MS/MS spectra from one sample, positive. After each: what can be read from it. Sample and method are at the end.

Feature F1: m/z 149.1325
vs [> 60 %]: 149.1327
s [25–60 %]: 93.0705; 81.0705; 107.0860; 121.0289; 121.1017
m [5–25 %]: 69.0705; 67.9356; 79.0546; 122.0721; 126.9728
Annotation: Composition C11H17+; not identified further. Observed at 7.8 min.
Peak assignments: 149.1327 C11H17+ precursor; 121.1017 C9H13+ (loss of C2H4); 107.0860 C8H11+ (loss of C3H6); 93.0705 C7H9+ (loss of C4H8); 81.0705 C6H9+ (loss of C5H8); 79.0546 C6H7+ (loss of C5H10); 69.0705 C5H9+ (loss of C6H8)

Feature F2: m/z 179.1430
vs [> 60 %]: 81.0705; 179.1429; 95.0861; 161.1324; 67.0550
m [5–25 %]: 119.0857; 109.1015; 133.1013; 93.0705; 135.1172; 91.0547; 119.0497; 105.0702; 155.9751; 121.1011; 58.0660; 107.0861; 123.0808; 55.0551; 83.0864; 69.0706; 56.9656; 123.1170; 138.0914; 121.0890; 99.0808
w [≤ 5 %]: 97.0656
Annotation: Composition C12H19O+; not identified further. Observed at 7.1 min.
Peak assignments: 179.1429 C12H19O+ precursor; 161.1324 C12H17+ (loss of H2O); 135.1172 C10H15+ (loss of C2H4O); 133.1013 C10H13+ (loss of C2H6O); 123.1170 C9H15+ (loss of C3H4O); 123.0808 C8H11O+ (loss of C4H8); 121.1011 C9H13+ (loss of C3H6O); 119.0857 C9H11+ (loss of C3H8O); 109.1015 C8H13+ (loss of C4H6O); 107.0861 C8H11+ (loss of C4H8O); 105.0702 C8H9+ (loss of C4H10O); 99.0808 C6H11O+ (loss of C6H8); 97.0656 C6H9O+ (loss of C6H10); 95.0861 C7H11+ (loss of C5H8O); 93.0705 C7H9+ (loss of C5H10O); 91.0547 C7H7+ (loss of C5H12O); 83.0864 C6H11+ (loss of C6H8O); 81.0705 C6H9+ (loss of C6H10O); 69.0706 C5H9+ (loss of C7H10O); 67.0550 C5H7+ (loss of C7H12O); 55.0551 C4H7+ (loss of C8H12O)

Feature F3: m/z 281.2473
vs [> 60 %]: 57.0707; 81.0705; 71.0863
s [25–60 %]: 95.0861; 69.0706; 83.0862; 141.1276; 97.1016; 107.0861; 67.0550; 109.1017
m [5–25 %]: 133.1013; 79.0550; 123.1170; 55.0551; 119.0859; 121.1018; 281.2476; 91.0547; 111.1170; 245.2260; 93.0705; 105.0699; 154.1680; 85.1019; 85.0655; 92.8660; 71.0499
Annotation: Composition C18H33O2+; not identified further. Observed at 8.1 min.
Peak assignments: 281.2476 C18H33O2+ precursor; 245.2260 C18H29+ (loss of 2 H2O); 141.1276 C9H17O+ (loss of C9H16O); 133.1013 C10H13+ (loss of C8H20O2); 123.1170 C9H15+ (loss of C9H18O2); 121.1018 C9H13+ (loss of C9H20O2); 119.0859 C9H11+ (loss of C9H22O2); 111.1170 C8H15+ (loss of C10H18O2); 109.1017 C8H13+ (loss of C10H20O2); 107.0861 C8H11+ (loss of C10H22O2); 105.0699 C8H9+ (loss of C10H24O2); 97.1016 C7H13+ (loss of C11H20O2); 95.0861 C7H11+ (loss of C11H22O2); 93.0705 C7H9+ (loss of C11H24O2); 91.0547 C7H7+ (loss of C11H26O2); 85.1019 C6H13+ (loss of C12H20O2); 85.0655 C5H9O+ (loss of C13H24O); 83.0862 C6H11+ (loss of C12H22O2); 81.0705 C6H9+; 79.0550 C6H7+; 71.0863 C5H11+; 71.0499 C4H7O+; 69.0706 C5H9+; 67.0550 C5H7+; 57.0707 C4H9+; 55.0551 C4H7+
Structure candidates for C18H34O3 [M+H-H2O]+, most likely first: 0.30 10-Oxooctadecanoic acid, CCCCCCCCC(=O)CCCCCCCCC(=O)O; 0.03 FA 18:1+1O, CCCCCCCCC1OC1CCCCCCCC(=O)O; 0.67 none of these

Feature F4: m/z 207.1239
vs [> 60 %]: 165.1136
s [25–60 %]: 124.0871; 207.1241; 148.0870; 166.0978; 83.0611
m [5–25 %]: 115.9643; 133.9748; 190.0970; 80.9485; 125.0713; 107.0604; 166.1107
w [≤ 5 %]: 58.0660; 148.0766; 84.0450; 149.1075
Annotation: Composition C10H15N4O+; not identified further. Observed at 11.8 min.
Peak assignments: 207.1241 C10H15N4O+ precursor; 166.0978 C8H12N3O+ (loss of C2H3N); 165.1136 C8H13N4+ (loss of C2H2O); 149.1075 C9H13N2+ (loss of CH2N2O); 148.0870 C8H10N3+ (loss of C2H5NO); 148.0766 C9H10NO+ (loss of CH5N3); 125.0713 C6H9N2O+ (loss of C4H6N2); 124.0871 C6H10N3+ (loss of C4H5NO); 107.0604 C6H7N2+ (loss of C4H8N2O); 84.0450 C4H6NO+ (loss of C6H9N3); 83.0611 C4H7N2+ (loss of C6H8N2O); 58.0660 C3H8N+ (loss of C7H7N3O)

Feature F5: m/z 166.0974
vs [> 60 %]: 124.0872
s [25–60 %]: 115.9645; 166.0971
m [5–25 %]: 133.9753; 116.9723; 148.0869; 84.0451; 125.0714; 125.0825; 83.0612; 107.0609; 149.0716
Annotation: C8H12N3O+; most likely C8H11N3O as [M+H]+. No structure assigned. Observed at 9.2 min.
Peak assignments: 166.0971 C8H12N3O+ precursor; 149.0716 C8H9N2O+ (loss of NH3); 148.0869 C8H10N3+ (loss of H2O); 125.0714 C6H9N2O+ (loss of C2H3N); 124.0872 C6H10N3+ (loss of C2H2O); 107.0609 C6H7N2+ (loss of C2H5NO); 84.0451 C4H6NO+ (loss of C4H6N2); 83.0612 C4H7N2+ (loss of C4H5NO)

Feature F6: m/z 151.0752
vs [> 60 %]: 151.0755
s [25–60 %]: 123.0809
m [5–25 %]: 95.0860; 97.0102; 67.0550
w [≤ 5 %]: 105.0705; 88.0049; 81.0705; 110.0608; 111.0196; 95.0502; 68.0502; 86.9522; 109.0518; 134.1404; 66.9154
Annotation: Composition C9H11O2+; not identified further. Observed at 8.2 min.
Peak assignments: 151.0755 C9H11O2+ precursor; 123.0809 C8H11O+ (loss of CO); 105.0705 C8H9+ (loss of CH2O2); 95.0860 C7H11+ (loss of C2O2); 95.0502 C6H7O+ (loss of C3H4O); 81.0705 C6H9+ (loss of C3H2O2); 67.0550 C5H7+ (loss of C4H4O2)
Structure candidates for C9H10O2 [M+H]+, most likely first: 0.12 2-Ethyl-4-(2-furanyl)-2-propenal, CCC(C=O)=Cc1ccco1; 0.06 2-methyl-3-(3-methylfuran-2-yl)prop-2-enal, CC(C=O)=Cc1occc1C; 0.82 none of these

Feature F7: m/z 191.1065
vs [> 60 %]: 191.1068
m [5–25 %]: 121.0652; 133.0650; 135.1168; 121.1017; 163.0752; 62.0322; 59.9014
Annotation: Composition C12H15O2+; not identified further. Observed at 7.9 min.
Peak assignments: 191.1068 C12H15O2+ precursor; 163.0752 C10H11O2+ (loss of C2H4); 135.1168 C10H15+ (loss of C2O2); 133.0650 C9H9O+ (loss of C3H6O); 121.1017 C9H13+ (loss of C3H2O2); 121.0652 C8H9O+ (loss of C4H6O)

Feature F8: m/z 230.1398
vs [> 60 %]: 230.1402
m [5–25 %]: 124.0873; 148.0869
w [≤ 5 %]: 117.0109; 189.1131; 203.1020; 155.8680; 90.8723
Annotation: Composition C12H16N5+; not identified further. Observed at 8.8 min.
Peak assignments: 230.1402 C12H16N5+ precursor; 189.1131 C10H13N4+ (loss of C2H3N); 148.0869 C8H10N3+ (loss of C4H6N2); 124.0873 C6H10N3+ (loss of C6H6N2)

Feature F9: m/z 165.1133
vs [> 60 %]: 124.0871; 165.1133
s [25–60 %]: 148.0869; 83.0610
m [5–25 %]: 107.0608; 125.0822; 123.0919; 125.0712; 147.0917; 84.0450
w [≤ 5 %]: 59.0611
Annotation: Composition C8H13N4+; not identified further. Observed at 11.8 min.
Peak assignments: 165.1133 C8H13N4+ precursor; 148.0869 C8H10N3+ (loss of NH3); 125.0822 C5H9N4+ (loss of C3H4); 124.0871 C6H10N3+ (loss of C2H3N); 123.0919 C7H11N2+ (loss of CH2N2); 107.0608 C6H7N2+ (loss of C2H6N2); 83.0610 C4H7N2+ (loss of C4H6N2); 59.0611 C2H7N2+ (loss of C6H6N2)

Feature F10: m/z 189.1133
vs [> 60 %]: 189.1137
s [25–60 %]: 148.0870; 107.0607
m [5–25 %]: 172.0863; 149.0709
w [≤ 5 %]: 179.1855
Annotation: Composition C10H13N4+; not identified further. Possibly formed in the source. Observed at 11.8 min.
Peak assignments: 189.1137 C10H13N4+ precursor; 148.0870 C8H10N3+ (loss of C2H3N); 107.0607 C6H7N2+ (loss of C4H6N2)

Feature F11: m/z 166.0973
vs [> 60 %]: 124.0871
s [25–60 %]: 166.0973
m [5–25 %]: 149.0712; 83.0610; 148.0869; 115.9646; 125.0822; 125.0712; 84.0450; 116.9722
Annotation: Composition C8H12N3O+; not identified further. Observed at 11.7 min.
Peak assignments: 166.0973 C8H12N3O+ precursor; 149.0712 C8H9N2O+ (loss of NH3); 148.0869 C8H10N3+ (loss of H2O); 125.0712 C6H9N2O+ (loss of C2H3N); 124.0871 C6H10N3+ (loss of C2H2O); 84.0450 C4H6NO+ (loss of C4H6N2); 83.0610 C4H7N2+ (loss of C4H5NO)

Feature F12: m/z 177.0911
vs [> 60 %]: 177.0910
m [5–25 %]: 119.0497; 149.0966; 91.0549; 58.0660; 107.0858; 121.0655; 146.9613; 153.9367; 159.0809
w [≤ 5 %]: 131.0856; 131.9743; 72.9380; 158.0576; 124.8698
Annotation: Composition C11H13O2+; not identified further. Observed at 7.9 min.
Peak assignments: 177.0910 C11H13O2+ precursor; 159.0809 C11H11O+ (loss of H2O); 149.0966 C10H13O+ (loss of CO); 131.0856 C10H11+ (loss of CH2O2); 121.0655 C8H9O+ (loss of C3H4O); 119.0497 C8H7O+ (loss of C3H6O); 107.0858 C8H11+ (loss of C3H2O2); 91.0549 C7H7+ (loss of C4H6O2)

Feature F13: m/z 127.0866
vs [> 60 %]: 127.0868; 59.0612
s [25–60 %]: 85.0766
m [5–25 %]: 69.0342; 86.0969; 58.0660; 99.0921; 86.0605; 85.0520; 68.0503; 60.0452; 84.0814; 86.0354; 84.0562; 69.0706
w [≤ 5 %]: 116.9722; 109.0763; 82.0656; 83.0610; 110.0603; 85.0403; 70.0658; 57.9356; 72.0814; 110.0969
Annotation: C6H11N2O+; most likely C6H10N2O as [M+H]+. No structure assigned. Observed at 11.8 min.
Peak assignments: 127.0868 C6H11N2O+ precursor; 110.0603 C6H8NO+ (loss of NH3); 109.0763 C6H9N2+ (loss of H2O); 99.0921 C5H11N2+ (loss of CO); 86.0605 C4H8NO+ (loss of C2H3N); 85.0766 C4H9N2+ (loss of C2H2O); 85.0403 C3H5N2O+ (loss of C3H6); 84.0814 C5H10N+ (loss of HNCO); 83.0610 C4H7N2+ (loss of C2H4O); 82.0656 C5H8N+ (loss of CH3NO); 72.0814 C4H10N+ (loss of C2HNO); 70.0658 C4H8N+ (loss of C2H3NO); 69.0706 C5H9+ (loss of CH2N2O); 69.0342 C4H5O+ (loss of C2H6N2); 68.0503 C4H6N+ (loss of C2H5NO); 60.0452 C2H6NO+ (loss of C4H5N); 59.0612 C2H7N2+ (loss of C4H4O); 58.0660 C3H8N+ (loss of C3H3NO)
Structure candidates for C6H10N2O [M+H]+, most likely first: 0.45 2,4-dimethyl-4,5-dihydro-1H-pyrimidin-6-one, CC1=NC(C)CC(=O)N1; 0.06 2-methyl-1,4,5,6-tetrahydro-1,3-diazepin-7-one, CC1=NCCCC(=O)N1; 0.49 none of these

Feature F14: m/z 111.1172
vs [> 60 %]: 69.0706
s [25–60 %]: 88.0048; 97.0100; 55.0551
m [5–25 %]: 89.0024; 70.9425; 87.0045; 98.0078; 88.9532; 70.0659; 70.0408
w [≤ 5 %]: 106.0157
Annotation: Composition C8H15+; not identified further. Observed at 7.1 min.
Peak assignments: 69.0706 C5H9+ (loss of C3H6); 55.0551 C4H7+ (loss of C4H8)

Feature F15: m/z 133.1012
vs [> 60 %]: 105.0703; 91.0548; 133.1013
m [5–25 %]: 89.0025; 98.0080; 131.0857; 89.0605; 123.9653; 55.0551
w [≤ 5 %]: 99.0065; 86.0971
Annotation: Composition C10H13+; not identified further. Observed at 7.1 min.
Peak assignments: 133.1013 C10H13+ precursor; 105.0703 C8H9+ (loss of C2H4); 91.0548 C7H7+ (loss of C3H6); 55.0551 C4H7+ (loss of C6H6)

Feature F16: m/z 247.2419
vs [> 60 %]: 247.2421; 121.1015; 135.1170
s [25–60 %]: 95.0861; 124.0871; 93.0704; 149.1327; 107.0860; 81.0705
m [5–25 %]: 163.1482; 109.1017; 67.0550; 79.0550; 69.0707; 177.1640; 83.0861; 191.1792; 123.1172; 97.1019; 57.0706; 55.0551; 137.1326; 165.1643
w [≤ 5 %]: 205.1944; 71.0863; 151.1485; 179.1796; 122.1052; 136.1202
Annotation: Composition C18H31+; not identified further. Observed at 7.9 min.
Peak assignments: 247.2421 C18H31+ precursor; 191.1792 C14H23+ (loss of C4H8); 179.1796 C13H23+ (loss of C5H8); 177.1640 C13H21+ (loss of C5H10); 165.1643 C12H21+ (loss of C6H10); 163.1482 C12H19+ (loss of C6H12); 151.1485 C11H19+ (loss of C7H12); 149.1327 C11H17+ (loss of C7H14); 137.1326 C10H17+ (loss of C8H14); 135.1170 C10H15+ (loss of C8H16); 123.1172 C9H15+ (loss of C9H16); 121.1015 C9H13+ (loss of C9H18); 109.1017 C8H13+ (loss of C10H18); 107.0860 C8H11+ (loss of C10H20); 97.1019 C7H13+ (loss of C11H18); 95.0861 C7H11+ (loss of C11H20); 93.0704 C7H9+ (loss of C11H22); 83.0861 C6H11+ (loss of C12H20); 81.0705 C6H9+ (loss of C12H22); 79.0550 C6H7+ (loss of C12H24); 71.0863 C5H11+ (loss of C13H20); 69.0707 C5H9+ (loss of C13H22); 67.0550 C5H7+ (loss of C13H24); 57.0706 C4H9+ (loss of C14H22); 55.0551 C4H7+ (loss of C14H24)

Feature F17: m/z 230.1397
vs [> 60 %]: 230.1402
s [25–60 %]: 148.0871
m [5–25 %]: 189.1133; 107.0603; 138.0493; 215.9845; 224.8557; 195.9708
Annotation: Composition C12H16N5+; not identified further. Observed at 11.8 min.
Peak assignments: 230.1402 C12H16N5+ precursor; 189.1133 C10H13N4+ (loss of C2H3N); 148.0871 C8H10N3+ (loss of C4H6N2); 107.0603 C6H7N2+ (loss of C6H9N3)

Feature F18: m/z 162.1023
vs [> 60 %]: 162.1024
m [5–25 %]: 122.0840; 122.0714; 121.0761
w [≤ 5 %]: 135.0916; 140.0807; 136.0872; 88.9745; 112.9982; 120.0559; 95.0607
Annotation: Composition C9H12N3+; not identified further. Observed at 11.8 min.
Peak assignments: 162.1024 C9H12N3+ precursor; 136.0872 C7H10N3+ (loss of C2H2); 135.0916 C8H11N2+ (loss of HCN); 122.0840 C7H10N2+•; 122.0714 C6H8N3+ (loss of C3H4); 121.0761 C7H9N2+ (loss of C2H3N); 120.0559 C6H6N3+ (loss of C3H6); 95.0607 C5H7N2+ (loss of C4H5N)

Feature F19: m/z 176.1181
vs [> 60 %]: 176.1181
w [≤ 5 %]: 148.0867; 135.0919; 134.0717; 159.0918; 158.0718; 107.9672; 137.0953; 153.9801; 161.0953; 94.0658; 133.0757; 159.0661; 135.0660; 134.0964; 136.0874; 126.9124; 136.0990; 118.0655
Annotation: Composition C10H14N3+; not identified further. Observed at 11.8 min.
Peak assignments: 176.1181 C10H14N3+ precursor; 161.0953 C9H11N3+•; 159.0918 C10H11N2+ (loss of NH3); 148.0867 C8H10N3+ (loss of C2H4); 137.0953 C7H11N3+•; 136.0990 C8H12N2+•; 136.0874 C7H10N3+ (loss of C3H4); 135.0919 C8H11N2+ (loss of C2H3N); 134.0964 C9H12N+ (loss of CH2N2); 134.0717 C7H8N3+ (loss of C3H6); 133.0757 C8H9N2+ (loss of C2H5N); 118.0655 C8H8N+ (loss of C2H6N2); 94.0658 C6H8N+ (loss of C4H6N2)

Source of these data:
Organism or sample type: Rattus norvegicus
Mass spectrometer: Q Exactive
Preparation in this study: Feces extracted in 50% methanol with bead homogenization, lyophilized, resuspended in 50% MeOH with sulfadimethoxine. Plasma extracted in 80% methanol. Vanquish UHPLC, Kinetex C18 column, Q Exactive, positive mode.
Sleep: sleep deprivation
Method: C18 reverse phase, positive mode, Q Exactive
Extract: methanol-water methanol-water (1:1)
Treatment: control diet
Material: feces
Latitude and longitude as deposited: 42.06 N, 87.67 W
Time: time point 3
Strain: Sprague Dawley
Title: ONR Primary - Stool and Plasma
Keywords: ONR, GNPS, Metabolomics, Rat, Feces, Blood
